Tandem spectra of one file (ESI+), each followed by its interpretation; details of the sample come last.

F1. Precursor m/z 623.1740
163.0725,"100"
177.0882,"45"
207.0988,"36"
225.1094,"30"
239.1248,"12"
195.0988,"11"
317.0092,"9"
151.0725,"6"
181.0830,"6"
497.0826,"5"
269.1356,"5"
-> Unknown. tR 4.7 min.

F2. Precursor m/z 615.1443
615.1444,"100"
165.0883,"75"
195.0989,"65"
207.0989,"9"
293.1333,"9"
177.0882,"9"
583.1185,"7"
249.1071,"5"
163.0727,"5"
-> No annotation. tR 4.7 min.

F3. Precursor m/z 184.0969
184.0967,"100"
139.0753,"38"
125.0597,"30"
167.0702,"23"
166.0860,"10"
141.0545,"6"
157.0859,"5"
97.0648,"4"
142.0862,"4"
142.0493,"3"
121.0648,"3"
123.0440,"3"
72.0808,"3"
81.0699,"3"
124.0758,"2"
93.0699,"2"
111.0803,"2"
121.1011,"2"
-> Likely formula C9H13NO3 ([M+H]+, ion C9H14NO3+). tR 4.7 min.
Chance of each structure for C9H13NO3 [M+H]+: 3-Aipta, CC(=O)C1=C(O)C(C(C)C)NC1=O: 0.15; something else: 0.85

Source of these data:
Acquired on: Q Exactive
Method: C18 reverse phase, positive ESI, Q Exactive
Run type: blank
Study: Chemical and Genetic Fungal Diversity
MassIVE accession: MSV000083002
